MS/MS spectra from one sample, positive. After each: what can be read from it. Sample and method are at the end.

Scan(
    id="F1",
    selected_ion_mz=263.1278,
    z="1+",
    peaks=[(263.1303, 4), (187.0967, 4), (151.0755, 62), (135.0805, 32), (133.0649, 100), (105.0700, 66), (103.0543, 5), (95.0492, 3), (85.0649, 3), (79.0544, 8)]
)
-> The ion is C15H19O4+. It comes off at 4.9 min.
Peaks:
  263.1303 C15H19O4+ (precursor)
  151.0755 C9H11O2+
  135.0805 C9H11O+
  133.0649 C9H9O+
  105.0700 C8H9+
  103.0543 C8H7+
  79.0544 C6H7+

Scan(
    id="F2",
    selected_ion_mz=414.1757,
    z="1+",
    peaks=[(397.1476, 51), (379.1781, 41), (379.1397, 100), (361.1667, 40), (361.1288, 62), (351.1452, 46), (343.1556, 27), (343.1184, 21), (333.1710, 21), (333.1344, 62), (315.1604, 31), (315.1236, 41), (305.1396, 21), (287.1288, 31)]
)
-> C19H28NO9+; most likely C19H24O9 as [M+NH4]+. No structure assigned. It comes off at 4.8 min.
Peaks:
  379.1397 C19H23O8+
  361.1288 C19H21O7+
  343.1184 C19H19O6+
  333.1344 C18H21O6+
  315.1236 C18H19O5+
  287.1288 C17H19O4+

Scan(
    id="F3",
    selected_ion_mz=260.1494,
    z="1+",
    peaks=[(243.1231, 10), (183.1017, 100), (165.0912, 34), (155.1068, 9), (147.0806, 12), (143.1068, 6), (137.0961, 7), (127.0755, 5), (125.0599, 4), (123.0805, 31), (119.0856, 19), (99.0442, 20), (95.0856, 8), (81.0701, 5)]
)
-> The ion is C12H22NO5+. It comes off at 4.9 min.
Peaks:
  243.1231 C12H19O5+
  183.1017 C10H15O3+
  165.0912 C10H13O2+
  155.1068 C9H15O2+
  147.0806 C10H11O+
  143.1068 C8H15O2+
  137.0961 C9H13O+
  127.0755 C7H11O2+
  125.0599 C7H9O2+
  123.0805 C8H11O+
  119.0856 C9H11+
  99.0442 C5H7O2+
  95.0856 C7H11+
  81.0701 C6H9+

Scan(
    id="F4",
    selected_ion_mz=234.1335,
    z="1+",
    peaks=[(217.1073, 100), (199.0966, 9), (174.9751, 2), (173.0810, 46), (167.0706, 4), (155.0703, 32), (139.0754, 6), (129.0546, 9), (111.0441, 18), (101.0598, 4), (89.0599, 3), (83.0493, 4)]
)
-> The ion is C10H20NO5+. It comes off at 4.8 min.
Peaks:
  217.1073 C10H17O5+
  199.0966 C10H15O4+
  173.0810 C8H13O4+
  167.0706 C9H11O3+
  155.0703 C8H11O3+
  139.0754 C8H11O2+
  129.0546 C6H9O3+
  111.0441 C6H7O2+
  101.0598 C5H9O2+

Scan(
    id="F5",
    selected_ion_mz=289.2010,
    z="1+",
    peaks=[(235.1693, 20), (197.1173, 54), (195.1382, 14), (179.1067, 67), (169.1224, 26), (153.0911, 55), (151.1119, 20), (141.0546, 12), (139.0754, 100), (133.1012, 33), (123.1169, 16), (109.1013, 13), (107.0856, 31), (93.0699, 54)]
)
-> The ion is C15H29O5+. It comes off at 4.7 min.
Peaks:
  235.1693 C15H23O2+
  195.1382 C12H19O2+
  169.1224 C10H17O2+
  153.0911 C9H13O2+
  151.1119 C10H15O+
  141.0546 C7H9O3+
  139.0754 C8H11O2+
  133.1012 C10H13+
  123.1169 C9H15+
  109.1013 C8H13+
  107.0856 C8H11+
  93.0699 C7H9+

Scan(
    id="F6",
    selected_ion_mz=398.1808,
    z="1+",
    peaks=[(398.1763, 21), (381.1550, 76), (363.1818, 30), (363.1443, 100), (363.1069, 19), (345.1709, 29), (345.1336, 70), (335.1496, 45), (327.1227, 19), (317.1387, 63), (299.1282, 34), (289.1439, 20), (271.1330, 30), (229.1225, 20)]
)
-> C19H28NO8+; most likely C19H24O8 as [M+NH4]+. No structure assigned. It comes off at 4.8 min.
Peaks:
  381.1550 C19H25O8+
  363.1443 C19H23O7+
  345.1336 C19H21O6+
  335.1496 C18H23O6+
  327.1227 C19H19O5+
  317.1387 C18H21O5+
  299.1282 C18H19O4+
  289.1439 C17H21O4+
  271.1330 C17H19O3+
  229.1225 C15H17O2+

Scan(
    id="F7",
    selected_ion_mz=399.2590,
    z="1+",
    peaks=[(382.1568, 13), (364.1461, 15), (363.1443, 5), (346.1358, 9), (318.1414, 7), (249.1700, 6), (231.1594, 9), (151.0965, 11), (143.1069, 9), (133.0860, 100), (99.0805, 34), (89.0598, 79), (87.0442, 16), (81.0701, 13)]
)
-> C18H39O9+; most likely C18H38O9 as [M+H]+. No structure assigned. It comes off at 4.8 min.
Peaks:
  249.1700 C12H25O5+
  151.0965 C6H15O4+
  143.1069 C8H15O2+
  133.0860 C6H13O3+
  99.0805 C6H11O+
  89.0598 C4H9O2+
  87.0442 C4H7O2+
  81.0701 C6H9+

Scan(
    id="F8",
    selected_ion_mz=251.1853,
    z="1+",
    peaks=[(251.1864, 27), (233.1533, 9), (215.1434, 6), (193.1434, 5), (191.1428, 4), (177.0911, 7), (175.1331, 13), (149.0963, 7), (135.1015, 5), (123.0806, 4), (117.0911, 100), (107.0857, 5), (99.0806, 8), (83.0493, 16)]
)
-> C12H27O5+; most likely C12H26O5 as [M+H]+. No structure assigned. It comes off at 4.8 min.
Peaks:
  251.1864 C12H27O5+ (precursor)
  193.1434 C9H21O4+
  175.1331 C9H19O3+
  149.0963 C10H13O+
  135.1015 C6H15O3+
  123.0806 C8H11O+
  117.0911 C6H13O2+
  107.0857 C8H11+
  99.0806 C6H11O+
  83.0493 C5H7O+

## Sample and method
Source given for the study: environmental samples
Acquired on: Q Exactive
Study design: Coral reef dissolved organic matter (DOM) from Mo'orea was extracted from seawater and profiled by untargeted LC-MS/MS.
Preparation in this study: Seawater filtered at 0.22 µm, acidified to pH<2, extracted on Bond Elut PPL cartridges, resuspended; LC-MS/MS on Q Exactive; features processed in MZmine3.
Method: Q Exactive LC-MS/MS, PPL extract
Setting: coral reef, Mo'orea
Material: seawater DOM (PPL extract)
Study: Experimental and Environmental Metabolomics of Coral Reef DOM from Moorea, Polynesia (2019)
